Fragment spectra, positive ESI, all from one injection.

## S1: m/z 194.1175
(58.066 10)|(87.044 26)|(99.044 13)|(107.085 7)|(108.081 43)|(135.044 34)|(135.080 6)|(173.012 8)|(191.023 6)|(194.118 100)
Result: The ion is C11H16NO2+. RT 0.4 min.
Assigned peaks: m/z 58.066 C3H8N+ loss of C8H8O2; m/z 87.044 C4H7O2+ loss of C7H9N; m/z 99.044 C5H7O2+ loss of C6H9N; m/z 107.085 C8H11+ loss of C3H5NO2; m/z 108.081 C7H10N+ loss of C4H6O2; m/z 135.044 C8H7O2+ loss of C3H9N; m/z 194.118 precursor

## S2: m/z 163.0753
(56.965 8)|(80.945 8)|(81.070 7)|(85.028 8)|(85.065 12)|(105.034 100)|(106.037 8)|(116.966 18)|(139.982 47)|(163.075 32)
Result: The ion is C10H11O2+. RT 0.5 min.
Ranked candidates for C10H10O2 [M+H]+: Benzoylacetone, CC(=O)CC(=O)c1ccccc1: 14%; Allyl benzoate, C=CCOC(=O)c1ccccc1: 3%; other: 83%
Assigned peaks: m/z 81.070 C6H9+ loss of C4H2O2; m/z 85.028 C4H5O2+ loss of C6H6; m/z 105.034 C7H5O+ loss of C3H6O; m/z 163.075 precursor

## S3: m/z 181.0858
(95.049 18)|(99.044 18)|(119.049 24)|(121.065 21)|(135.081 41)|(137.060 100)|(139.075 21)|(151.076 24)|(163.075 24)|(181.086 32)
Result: The ion is C10H13O3+. RT 0.6 min.
Assigned peaks: m/z 95.049 C6H7O+ loss of C4H6O2; m/z 99.044 C5H7O2+ loss of C5H6O; m/z 119.049 C8H7O+ loss of C2H6O2; m/z 121.065 C8H9O+ loss of C2H4O2; m/z 137.060 C8H9O2+ loss of C2H4O; m/z 139.075 C8H11O2+ loss of C2H2O; m/z 151.076 C9H11O2+ loss of CH2O; m/z 163.075 C10H11O2+ loss of H2O; m/z 181.086 precursor

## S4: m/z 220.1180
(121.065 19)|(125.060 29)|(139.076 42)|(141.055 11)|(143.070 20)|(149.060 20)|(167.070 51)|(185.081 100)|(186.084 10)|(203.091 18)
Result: The ion is C9H18NO5+. RT 0.7 min.
Assigned peaks: m/z 121.065 C8H9O+ loss of CH9NO4; m/z 125.060 C7H9O2+ loss of C2H9NO3; m/z 139.076 C8H11O2+ loss of CH7NO3; m/z 141.055 C7H9O3+ loss of C2H9NO2; m/z 143.070 C7H11O3+ loss of C2H7NO2; m/z 149.060 C9H9O2+ loss of H9NO3; m/z 167.070 C9H11O3+ loss of 2 H2O + NH3; m/z 185.081 C9H13O4+ loss of H2O + NH3; m/z 203.091 C9H15O5+ loss of NH3

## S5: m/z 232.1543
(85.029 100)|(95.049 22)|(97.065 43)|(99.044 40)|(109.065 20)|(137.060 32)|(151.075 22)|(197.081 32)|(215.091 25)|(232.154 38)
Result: Lipid: CAR 4:0 (C11H21NO4, [M+H]+). Branching and the place of the chain on the backbone are not determined. RT 0.8 min.
Assigned peaks: m/z 85.029 C4H5O2+ loss of C7H17NO2; m/z 95.049 C6H7O+ loss of C5H15NO3; m/z 97.065 C6H9O+ loss of C5H13NO3; m/z 99.044 C5H7O2+ loss of C6H15NO2; m/z 109.065 C7H9O+ loss of C4H13NO3; m/z 137.060 C8H9O2+ loss of C3H13NO2; m/z 151.075 C9H11O2+ loss of C2H11NO2; m/z 232.154 precursor

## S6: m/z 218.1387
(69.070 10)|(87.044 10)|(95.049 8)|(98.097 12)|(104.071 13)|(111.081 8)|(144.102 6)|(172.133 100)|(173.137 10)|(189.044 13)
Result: The ion is C10H20NO4+. Class: Carboxylic acids and derivatives. RT 0.8 min.
Assigned peaks: m/z 69.070 C5H9+ loss of C5H11NO4; m/z 87.044 C4H7O2+ loss of C6H13NO2; m/z 95.049 C6H7O+ loss of C4H13NO3; m/z 98.097 C6H12N+ loss of C4H8O4; m/z 104.071 C4H10NO2+ loss of C6H10O2; m/z 111.081 C7H11O+ loss of C3H9NO3; m/z 144.102 C7H14NO2+ loss of C3H6O2; m/z 172.133 C9H18NO2+ loss of CH2O2

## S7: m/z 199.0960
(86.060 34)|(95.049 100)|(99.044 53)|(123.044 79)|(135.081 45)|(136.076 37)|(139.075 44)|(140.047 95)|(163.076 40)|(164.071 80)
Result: Likely formula C10H14O4 ([M+H]+, ion C10H15O4+). RT 0.8 min.
Assigned peaks: m/z 95.049 C6H7O+ loss of C4H8O3; m/z 99.044 C5H7O2+ loss of C5H8O2; m/z 123.044 C7H7O2+ loss of C3H8O2; m/z 139.075 C8H11O2+ loss of C2H4O2; m/z 140.047 C7H8O3+•; m/z 163.076 C10H11O2+ loss of 2 H2O

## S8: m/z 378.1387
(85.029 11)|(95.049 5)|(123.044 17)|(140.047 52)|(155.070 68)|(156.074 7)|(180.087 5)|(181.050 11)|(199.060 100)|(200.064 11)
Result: Glucosyringic acid, COc1cc(C(=O)O)cc(OC)c1OC1OC(CO)C(O)C(O)C1O or a close isomer (C15H20O10, [M+NH4]+). Class: Tannins. RT 0.8 min.
Ranked candidates for C15H20O10 [M+NH4]+: Glucosyringic acid, COc1cc(C(=O)O)cc(OC)c1OC1OC(CO)C(O)C(O)C1O: 40%; Benzoic acid + 1O, 2MeO, O-Hex, COc1cc(C(=O)OC2OC(CO)C(O)C(O)C2O)cc(OC)c1O: 12%; other: 48%
Assigned peaks: m/z 85.029 C4H5O2+; m/z 95.049 C6H7O+; m/z 123.044 C7H7O2+; m/z 140.047 C7H8O3+•; m/z 155.070 C8H11O3+; m/z 180.087 C6H14NO5+ loss of C9H10O5; m/z 181.050 C9H9O4+ loss of C6H15NO6; m/z 199.060 C9H11O5+ loss of C6H13NO5

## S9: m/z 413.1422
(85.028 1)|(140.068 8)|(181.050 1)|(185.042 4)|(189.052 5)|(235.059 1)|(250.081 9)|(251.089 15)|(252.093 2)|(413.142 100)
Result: Likely formula C17H26O10 ([M+Na]+, ion C17H26NaO10+). RT 0.8 min.
Ranked candidates for C17H26O10 [M+Na]+: COc1cc(CC(O)CO)cc(OC)c1OC1OC(CO)C(O)C(O)C1O: 48%; other: 52%
Assigned peaks: m/z 85.028 C4H5O2+; m/z 181.050 C9H9O4+; m/z 185.042 C6H10NaO5+; m/z 189.052 C9H10NaO3+; m/z 250.081 C11H15NaO5+•; m/z 251.089 C11H16NaO5+ loss of C6H10O5; m/z 413.142 precursor

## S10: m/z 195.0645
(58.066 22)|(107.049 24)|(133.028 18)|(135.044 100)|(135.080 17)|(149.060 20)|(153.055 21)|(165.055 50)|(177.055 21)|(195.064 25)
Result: Likely formula C10H10O4 ([M+H]+, ion C10H11O4+). RT 0.8 min.
Assigned peaks: m/z 107.049 C7H7O+ loss of C3H4O3; m/z 133.028 C8H5O2+ loss of C2H6O2; m/z 135.044 C8H7O2+ loss of C2H4O2; m/z 149.060 C9H9O2+ loss of CH2O2; m/z 153.055 C8H9O3+ loss of C2H2O; m/z 165.055 C9H9O3+ loss of CH2O; m/z 177.055 C10H9O3+ loss of H2O; m/z 195.064 precursor

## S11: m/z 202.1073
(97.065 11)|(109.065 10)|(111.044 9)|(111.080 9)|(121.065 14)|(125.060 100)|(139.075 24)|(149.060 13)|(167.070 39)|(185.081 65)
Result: The ion is C9H16NO4+. RT 0.8 min.
Assigned peaks: m/z 97.065 C6H9O+ loss of C3H7NO3; m/z 109.065 C7H9O+ loss of C2H7NO3; m/z 111.044 C6H7O2+ loss of C3H9NO2; m/z 111.080 C7H11O+ loss of C2H5NO3; m/z 121.065 C8H9O+ loss of CH7NO3; m/z 125.060 C7H9O2+ loss of C2H7NO2; m/z 139.075 C8H11O2+ loss of CH5NO2; m/z 149.060 C9H9O2+ loss of 2 H2O + NH3; m/z 167.070 C9H11O3+ loss of H2O + NH3; m/z 185.081 C9H13O4+ loss of NH3

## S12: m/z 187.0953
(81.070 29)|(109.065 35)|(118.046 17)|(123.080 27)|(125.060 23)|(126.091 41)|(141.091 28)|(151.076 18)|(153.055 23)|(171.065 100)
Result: Likely formula C9H14O4 ([M+H]+, ion C9H15O4+). RT 0.9 min.
Assigned peaks: m/z 81.070 C6H9+ loss of C3H6O4; m/z 109.065 C7H9O+ loss of C2H6O3; m/z 125.060 C7H9O2+ loss of C2H6O2; m/z 141.091 C8H13O2+ loss of CH2O2; m/z 151.076 C9H11O2+ loss of 2 H2O; m/z 153.055 C8H9O3+ loss of CH6O; m/z 171.065 C8H11O4+ loss of CH4

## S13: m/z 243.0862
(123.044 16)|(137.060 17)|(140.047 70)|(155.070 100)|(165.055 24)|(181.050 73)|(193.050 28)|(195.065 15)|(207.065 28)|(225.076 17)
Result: Likely formula C11H14O6 ([M+H]+, ion C11H15O6+). Class: Organooxygen compounds. RT 1.0 min.
Ranked candidates for C11H14O6 [M+H]+: 2,3-dihydroxy-1-(4-hydroxy-3,5-dimethoxyphenyl)propan-1-one, COc1cc(C(=O)C(O)CO)cc(OC)c1O: 48%; methyl 2-hydroxy-2-(4-hydroxy-3,5-dimethoxyphenyl)acetate, COC(=O)C(O)c1cc(OC)c(O)c(OC)c1: 4%; other: 48%
Assigned peaks: m/z 123.044 C7H7O2+ loss of C4H8O4; m/z 137.060 C8H9O2+ loss of C3H6O4; m/z 140.047 C7H8O3+•; m/z 155.070 C8H11O3+ loss of C3H4O3; m/z 165.055 C9H9O3+ loss of C2H6O3; m/z 181.050 C9H9O4+ loss of C2H6O2; m/z 193.050 C10H9O4+ loss of CH6O2; m/z 195.065 C10H11O4+ loss of CH4O2; m/z 207.065 C11H11O4+ loss of 2 H2O; m/z 225.076 C11H13O5+ loss of H2O

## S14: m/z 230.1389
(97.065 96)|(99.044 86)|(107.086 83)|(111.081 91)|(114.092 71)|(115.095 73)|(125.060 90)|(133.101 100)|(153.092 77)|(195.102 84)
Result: The ion is C11H20NO4+. RT 1.0 min.
Assigned peaks: m/z 97.065 C6H9O+ loss of C5H11NO3; m/z 99.044 C5H7O2+ loss of C6H13NO2; m/z 107.086 C8H11+ loss of C3H9NO4; m/z 111.081 C7H11O+ loss of C4H9NO3; m/z 125.060 C7H9O2+ loss of C4H11NO2; m/z 133.101 C10H13+ loss of CH7NO4; m/z 153.092 C9H13O2+ loss of C2H7NO2; m/z 195.102 C11H15O3+ loss of H2O + NH3

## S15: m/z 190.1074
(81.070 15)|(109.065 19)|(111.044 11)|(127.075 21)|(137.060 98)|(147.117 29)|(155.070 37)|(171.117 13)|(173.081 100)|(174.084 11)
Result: Likely formula C8H12O4 ([M+NH4]+, ion C8H16NO4+). RT 1.1 min.
Assigned peaks: m/z 81.070 C6H9+ loss of C2H7NO4; m/z 109.065 C7H9O+ loss of CH7NO3; m/z 111.044 C6H7O2+ loss of C2H9NO2; m/z 127.075 C7H11O2+ loss of CH5NO2; m/z 137.060 C8H9O2+ loss of 2 H2O + NH3; m/z 155.070 C8H11O3+ loss of H2O + NH3; m/z 173.081 C8H13O4+ loss of NH3

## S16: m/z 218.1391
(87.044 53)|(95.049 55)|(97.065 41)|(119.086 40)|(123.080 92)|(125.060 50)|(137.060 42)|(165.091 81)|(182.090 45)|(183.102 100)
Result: The ion is C10H20NO4+. RT 1.2 min.
Assigned peaks: m/z 87.044 C4H7O2+ loss of C6H13NO2; m/z 95.049 C6H7O+ loss of C4H13NO3; m/z 97.065 C6H9O+ loss of C4H11NO3; m/z 119.086 C9H11+ loss of CH9NO4; m/z 125.060 C7H9O2+ loss of C3H11NO2; m/z 137.060 C8H9O2+ loss of C2H11NO2; m/z 165.091 C10H13O2+ loss of 2 H2O + NH3; m/z 183.102 C10H15O3+ loss of H2O + NH3

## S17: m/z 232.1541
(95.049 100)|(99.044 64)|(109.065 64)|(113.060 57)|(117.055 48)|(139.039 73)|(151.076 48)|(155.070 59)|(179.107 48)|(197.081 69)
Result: The ion is C11H22NO4+. RT 1.2 min.
Assigned peaks: m/z 95.049 C6H7O+ loss of C5H15NO3; m/z 99.044 C5H7O2+ loss of C6H15NO2; m/z 109.065 C7H9O+ loss of C4H13NO3; m/z 113.060 C6H9O2+ loss of C5H13NO2; m/z 117.055 C5H9O3+ loss of C6H13NO; m/z 151.076 C9H11O2+ loss of C2H11NO2; m/z 155.070 C8H11O3+ loss of C3H11NO; m/z 179.107 C11H15O2+ loss of 2 H2O + NH3

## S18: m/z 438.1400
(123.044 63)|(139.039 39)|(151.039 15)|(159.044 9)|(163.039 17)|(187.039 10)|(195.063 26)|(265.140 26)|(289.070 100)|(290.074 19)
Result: Likely formula C20H20O10 ([M+NH4]+, ion C20H24NO10+). RT 1.2 min.
Assigned peaks: m/z 123.044 C7H7O2+; m/z 139.039 C7H7O3+; m/z 151.039 C8H7O3+; m/z 159.044 C10H7O2+; m/z 163.039 C9H7O3+; m/z 187.039 C11H7O3+; m/z 289.070 C15H13O6+ loss of C5H11NO4

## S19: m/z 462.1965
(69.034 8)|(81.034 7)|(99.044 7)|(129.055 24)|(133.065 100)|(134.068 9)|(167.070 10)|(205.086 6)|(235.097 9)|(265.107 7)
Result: Likely formula C20H28O11 ([M+NH4]+, ion C20H32NO11+). RT 1.2 min.
Assigned peaks: m/z 69.034 C4H5O+; m/z 81.034 C5H5O+; m/z 99.044 C5H7O2+; m/z 129.055 C6H9O3+; m/z 133.065 C9H9O+; m/z 167.070 C9H11O3+; m/z 205.086 C12H13O3+; m/z 235.097 C13H15O4+; m/z 265.107 C14H17O5+ loss of C6H15NO6

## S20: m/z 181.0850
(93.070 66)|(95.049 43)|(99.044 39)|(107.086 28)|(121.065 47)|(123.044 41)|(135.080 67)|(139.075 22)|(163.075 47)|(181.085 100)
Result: The ion is C10H13O3+. RT 1.3 min.
Assigned peaks: m/z 93.070 C7H9+ loss of C3H4O3; m/z 95.049 C6H7O+ loss of C4H6O2; m/z 99.044 C5H7O2+ loss of C5H6O; m/z 107.086 C8H11+ loss of C2H2O3; m/z 121.065 C8H9O+ loss of C2H4O2; m/z 123.044 C7H7O2+ loss of C3H6O; m/z 139.075 C8H11O2+ loss of C2H2O; m/z 163.075 C10H11O2+ loss of H2O; m/z 181.085 precursor

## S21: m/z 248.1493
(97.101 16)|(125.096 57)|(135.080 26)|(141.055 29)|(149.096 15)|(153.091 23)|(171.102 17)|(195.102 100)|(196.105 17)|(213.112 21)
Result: Likely formula C11H18O5 ([M+NH4]+, ion C11H22NO5+). RT 1.3 min.
Assigned peaks: m/z 97.101 C7H13+ loss of C4H9NO5; m/z 149.096 C10H13O+ loss of CH9NO4; m/z 153.091 C9H13O2+ loss of C2H9NO3; m/z 171.102 C9H15O3+ loss of C2H7NO2; m/z 195.102 C11H15O3+ loss of 2 H2O + NH3; m/z 213.112 C11H17O4+ loss of H2O + NH3

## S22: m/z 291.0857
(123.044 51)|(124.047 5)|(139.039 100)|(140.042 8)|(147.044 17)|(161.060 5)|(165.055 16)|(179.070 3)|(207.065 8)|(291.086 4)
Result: Neutral formula C15H14O6 ([M+H]+); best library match epicatechin, SMILES Oc1cc(O)c2c(c1)OC(c1ccc(O)c(O)c1)C(O)C2. The isomer 3`,4,4`,5,7-Pentahydroxyflavan (Oc1cc(O)c2c(c1)OC(c1ccc(O)c(O)c1)CC2O) fits about as well. Compound class: Phenylpropanoids and polyketides / Flavonoids. RT 1.3 min.
Assigned peaks: m/z 123.044 C7H7O2+ loss of C8H8O4; m/z 139.039 C7H7O3+ loss of C8H8O3; m/z 147.044 C9H7O2+ loss of C6H8O4; m/z 161.060 C10H9O2+ loss of C5H6O4; m/z 165.055 C9H9O3+ loss of C6H6O3; m/z 179.070 C10H11O3+ loss of C5H4O3; m/z 207.065 C11H11O4+ loss of C4H4O2; m/z 291.086 precursor

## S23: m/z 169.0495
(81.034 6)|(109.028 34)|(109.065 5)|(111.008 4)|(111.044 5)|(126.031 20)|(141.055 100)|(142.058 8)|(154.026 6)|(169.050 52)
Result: Likely formula C8H8O4 ([M+H]+, ion C8H9O4+). RT 1.4 min.
Ranked candidates for C8H8O4 [M+H]+: 2,6-Dimethoxyquinone, COC1=CC(=O)C=C(OC)C1=O: 30%; 2,5-Dimethoxy-1,4-benzoquinone, COC1=CC(=O)C(OC)=CC1=O: 17%; 4,5-dimethoxycyclohexa-3,5-diene-1,2-dione, COC1=CC(=O)C(=O)C=C1OC: 9%; 3,5-dimethoxycyclohexa-3,5-diene-1,2-dione, COC1=CC(=O)C(=O)C(OC)=C1: 5%; other: 39%
Assigned peaks: m/z 81.034 C5H5O+ loss of C3H4O3; m/z 109.028 C6H5O2+ loss of C2H4O2; m/z 111.008 C5H3O3+ loss of C3H6O; m/z 111.044 C6H7O2+ loss of C2H2O2; m/z 126.031 C6H6O3+•; m/z 141.055 C7H9O3+ loss of CO; m/z 169.050 precursor

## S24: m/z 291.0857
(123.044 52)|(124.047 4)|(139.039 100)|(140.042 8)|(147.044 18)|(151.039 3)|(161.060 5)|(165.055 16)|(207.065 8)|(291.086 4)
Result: epicatechin, C15H14O6, [M+H]+, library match (level 2). SMILES Oc1cc(O)c2c(c1)OC(c1ccc(O)c(O)c1)C(O)C2 Alternative with the same formula: 3`,4,4`,5,7-Pentahydroxyflavan (Oc1cc(O)c2c(c1)OC(c1ccc(O)c(O)c1)CC2O). RT 1.5 min.
Assigned peaks: m/z 123.044 C7H7O2+ loss of C8H8O4; m/z 139.039 C7H7O3+ loss of C8H8O3; m/z 147.044 C9H7O2+ loss of C6H8O4; m/z 151.039 C8H7O3+ loss of C7H8O3; m/z 161.060 C10H9O2+ loss of C5H6O4; m/z 165.055 C9H9O3+ loss of C6H6O3; m/z 207.065 C11H11O4+ loss of C4H4O2; m/z 291.086 precursor

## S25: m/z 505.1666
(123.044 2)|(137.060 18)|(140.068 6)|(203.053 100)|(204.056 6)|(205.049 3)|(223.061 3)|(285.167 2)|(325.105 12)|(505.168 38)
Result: Level 3: C23H30O11 | [M+Na]+ | Hovetrichoside A or isomer | COc1cc(C(CO)C(OC2OC(CO)C(O)C(O)C2O)c2ccc(O)c(OC)c2)ccc1O. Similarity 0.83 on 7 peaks. RT 1.5 min.
Assigned peaks: m/z 137.060 C8H9O2+; m/z 203.053 C6H12NaO6+; m/z 325.105 C17H18NaO5+ loss of C6H12O6; m/z 505.168 precursor

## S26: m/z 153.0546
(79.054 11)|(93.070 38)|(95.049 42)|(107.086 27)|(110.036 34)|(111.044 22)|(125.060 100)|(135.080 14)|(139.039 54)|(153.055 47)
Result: The ion is C8H9O3+. May be an in-source fragment. RT 1.6 min.
Assigned peaks: m/z 79.054 C6H7+ loss of C2H2O3; m/z 95.049 C6H7O+ loss of C2H2O2; m/z 110.036 C6H6O2+•; m/z 111.044 C6H7O2+ loss of C2H2O; m/z 125.060 C7H9O2+ loss of CO; m/z 139.039 C7H7O3+ loss of CH2; m/z 153.055 precursor

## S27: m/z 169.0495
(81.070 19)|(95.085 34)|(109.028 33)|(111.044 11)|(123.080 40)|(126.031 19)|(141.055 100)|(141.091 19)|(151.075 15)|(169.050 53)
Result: Likely formula C8H8O4 ([M+H]+, ion C8H9O4+). RT 1.6 min.
Ranked candidates for C8H8O4 [M+H]+: 2,6-Dimethoxyquinone, COC1=CC(=O)C=C(OC)C1=O: 18%; 2,5-Dimethoxy-1,4-benzoquinone, COC1=CC(=O)C(OC)=CC1=O: 14%; 4,5-dimethoxycyclohexa-3,5-diene-1,2-dione, COC1=CC(=O)C(=O)C=C1OC: 5%; 3,5-dimethoxycyclohexa-3,5-diene-1,2-dione, COC1=CC(=O)C(=O)C(OC)=C1: 4%; other: 59%
Assigned peaks: m/z 81.070 C6H9+ loss of C2O4; m/z 109.028 C6H5O2+ loss of C2H4O2; m/z 111.044 C6H7O2+ loss of C2H2O2; m/z 126.031 C6H6O3+•; m/z 141.055 C7H9O3+ loss of CO; m/z 169.050 precursor

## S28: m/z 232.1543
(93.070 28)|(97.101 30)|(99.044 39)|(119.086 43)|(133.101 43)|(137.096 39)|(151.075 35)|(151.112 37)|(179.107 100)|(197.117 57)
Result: Likely formula C11H18O4 ([M+NH4]+, ion C11H22NO4+). RT 1.7 min.
Assigned peaks: m/z 93.070 C7H9+ loss of C4H13NO4; m/z 97.101 C7H13+ loss of C4H9NO4; m/z 99.044 C5H7O2+ loss of C6H15NO2; m/z 119.086 C9H11+ loss of C2H11NO4; m/z 133.101 C10H13+ loss of CH9NO4; m/z 137.096 C9H13O+ loss of C2H9NO3; m/z 151.075 C9H11O2+ loss of C2H11NO2; m/z 151.112 C10H15O+ loss of CH7NO3; m/z 179.107 C11H15O2+ loss of 2 H2O + NH3; m/z 197.117 C11H17O3+ loss of H2O + NH3

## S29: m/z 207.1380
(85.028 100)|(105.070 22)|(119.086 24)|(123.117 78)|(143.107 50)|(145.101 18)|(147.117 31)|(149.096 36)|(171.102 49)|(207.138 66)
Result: The ion is C13H19O2+. RT 1.7 min.
Assigned peaks: m/z 85.028 C4H5O2+ loss of C9H14; m/z 105.070 C8H9+ loss of C5H10O2; m/z 119.086 C9H11+ loss of C4H8O2; m/z 123.117 C9H15+ loss of C4H4O2; m/z 143.107 C8H15O2+ loss of C5H4; m/z 145.101 C11H13+ loss of C2H6O2; m/z 147.117 C11H15+ loss of C2H4O2; m/z 149.096 C10H13O+ loss of C3H6O; m/z 207.138 precursor

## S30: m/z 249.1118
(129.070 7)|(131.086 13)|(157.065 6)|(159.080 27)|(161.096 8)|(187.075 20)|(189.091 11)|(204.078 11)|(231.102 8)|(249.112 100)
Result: The ion is C14H17O4+. RT 1.8 min.
Assigned peaks: m/z 129.070 C10H9+ loss of C4H8O4; m/z 131.086 C10H11+ loss of C4H6O4; m/z 157.065 C11H9O+ loss of C3H8O3; m/z 159.080 C11H11O+ loss of C3H6O3; m/z 161.096 C11H13O+ loss of C3H4O3; m/z 187.075 C12H11O2+ loss of C2H6O2; m/z 189.091 C12H13O2+ loss of C2H4O2; m/z 204.078 C12H12O3+•; m/z 231.102 C14H15O3+ loss of H2O; m/z 249.112 precursor

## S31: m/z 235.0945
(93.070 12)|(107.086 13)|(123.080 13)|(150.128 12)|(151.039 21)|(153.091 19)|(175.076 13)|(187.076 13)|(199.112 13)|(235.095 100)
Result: The ion is C11H16NaO4+. Another ion of the same compound would help confirm this. RT 1.8 min.
Assigned peaks: m/z 93.070 C7H9+ loss of C4H7NaO4; m/z 107.086 C8H11+ loss of C3H5NaO4; m/z 151.039 C8H7O3+ loss of C3H9NaO; m/z 153.091 C9H13O2+ loss of C2H3NaO2; m/z 175.076 C11H11O2+ loss of H5NaO2; m/z 235.095 precursor

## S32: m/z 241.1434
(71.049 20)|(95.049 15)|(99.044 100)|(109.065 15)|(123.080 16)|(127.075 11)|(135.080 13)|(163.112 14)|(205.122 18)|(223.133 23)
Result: The ion is C13H21O4+. RT 1.8 min.
Assigned peaks: m/z 71.049 C4H7O+ loss of C9H14O3; m/z 95.049 C6H7O+ loss of C7H14O3; m/z 99.044 C5H7O2+ loss of C8H14O2; m/z 109.065 C7H9O+ loss of C6H12O3; m/z 127.075 C7H11O2+ loss of C6H10O2; m/z 163.112 C11H15O+ loss of C2H6O3; m/z 205.122 C13H17O2+ loss of 2 H2O; m/z 223.133 C13H19O3+ loss of H2O

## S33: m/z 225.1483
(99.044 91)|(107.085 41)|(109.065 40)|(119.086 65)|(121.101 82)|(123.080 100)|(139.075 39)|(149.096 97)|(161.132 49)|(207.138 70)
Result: Likely formula C13H20O3 ([M+H]+, ion C13H21O3+). RT 1.9 min.
Assigned peaks: m/z 99.044 C5H7O2+ loss of C8H14O; m/z 107.085 C8H11+ loss of C5H10O3; m/z 109.065 C7H9O+ loss of C6H12O2; m/z 119.086 C9H11+ loss of C4H10O3; m/z 139.075 C8H11O2+ loss of C5H10O; m/z 149.096 C10H13O+ loss of C3H8O2; m/z 161.132 C12H17+ loss of CH2O2 + H2O; m/z 207.138 C13H19O2+ loss of H2O

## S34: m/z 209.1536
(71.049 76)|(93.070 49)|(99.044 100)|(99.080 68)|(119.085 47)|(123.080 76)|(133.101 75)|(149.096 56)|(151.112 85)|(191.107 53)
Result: The ion is C13H21O2+. RT 1.9 min.
Assigned peaks: m/z 71.049 C4H7O+ loss of C9H14O; m/z 93.070 C7H9+ loss of C6H12O2; m/z 99.044 C5H7O2+ loss of C8H14; m/z 99.080 C6H11O+ loss of C7H10O; m/z 119.085 C9H11+ loss of C4H10O2; m/z 133.101 C10H13+ loss of C3H8O2; m/z 149.096 C10H13O+ loss of C3H8O; m/z 151.112 C10H15O+ loss of C3H6O

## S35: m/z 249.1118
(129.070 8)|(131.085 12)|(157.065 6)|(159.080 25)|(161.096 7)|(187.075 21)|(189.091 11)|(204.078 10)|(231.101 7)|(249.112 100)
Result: The ion is C14H17O4+. RT 2.0 min.
Assigned peaks: m/z 129.070 C10H9+ loss of C4H8O4; m/z 131.085 C10H11+ loss of C4H6O4; m/z 157.065 C11H9O+ loss of C3H8O3; m/z 159.080 C11H11O+ loss of C3H6O3; m/z 161.096 C11H13O+ loss of C3H4O3; m/z 187.075 C12H11O2+ loss of C2H6O2; m/z 189.091 C12H13O2+ loss of C2H4O2; m/z 204.078 C12H12O3+•; m/z 231.101 C14H15O3+ loss of H2O; m/z 249.112 precursor

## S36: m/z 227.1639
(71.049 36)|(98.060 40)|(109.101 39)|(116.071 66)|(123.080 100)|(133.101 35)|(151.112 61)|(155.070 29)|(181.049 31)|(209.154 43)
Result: Likely formula C13H22O3 ([M+H]+, ion C13H23O3+). RT 2.0 min.
Assigned peaks: m/z 71.049 C4H7O+ loss of C9H16O2; m/z 109.101 C8H13+ loss of C5H10O3; m/z 133.101 C10H13+ loss of C3H10O3; m/z 151.112 C10H15O+ loss of C3H8O2; m/z 155.070 C8H11O3+ loss of C5H12; m/z 209.154 C13H21O2+ loss of H2O

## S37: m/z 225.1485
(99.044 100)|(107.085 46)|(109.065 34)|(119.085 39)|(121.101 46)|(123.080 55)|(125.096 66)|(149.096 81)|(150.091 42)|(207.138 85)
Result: Likely formula C13H20O3 ([M+H]+, ion C13H21O3+). RT 2.1 min.
Assigned peaks: m/z 99.044 C5H7O2+ loss of C8H14O; m/z 107.085 C8H11+ loss of C5H10O3; m/z 109.065 C7H9O+ loss of C6H12O2; m/z 119.085 C9H11+ loss of C4H10O3; m/z 149.096 C10H13O+ loss of C3H8O2; m/z 207.138 C13H19O2+ loss of H2O

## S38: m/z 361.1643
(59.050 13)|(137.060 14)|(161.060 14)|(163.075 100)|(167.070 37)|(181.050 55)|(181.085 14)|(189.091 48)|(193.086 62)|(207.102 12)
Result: The ion is C20H25O6+. RT 2.1 min.
Assigned peaks: m/z 59.050 C3H7O+; m/z 137.060 C8H9O2+; m/z 161.060 C10H9O2+; m/z 163.075 C10H11O2+ loss of C10H14O4; m/z 167.070 C9H11O3+ loss of C11H14O3; m/z 181.050 C9H9O4+ loss of C11H16O2; m/z 181.085 C10H13O3+ loss of C10H12O3; m/z 189.091 C12H13O2+ loss of C8H12O4; m/z 193.086 C11H13O3+ loss of C9H12O3; m/z 207.102 C12H15O3+ loss of C8H10O3

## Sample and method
Organism: Homo sapiens
Acquired on: Q Exactive
Study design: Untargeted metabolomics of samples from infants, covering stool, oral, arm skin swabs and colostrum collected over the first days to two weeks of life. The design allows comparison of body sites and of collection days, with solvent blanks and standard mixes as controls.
Run details: extract: ethanol-water (9:1); method: C18 reverse phase, positive ESI, Q Exactive; material: oral cavity swab; time: day 3
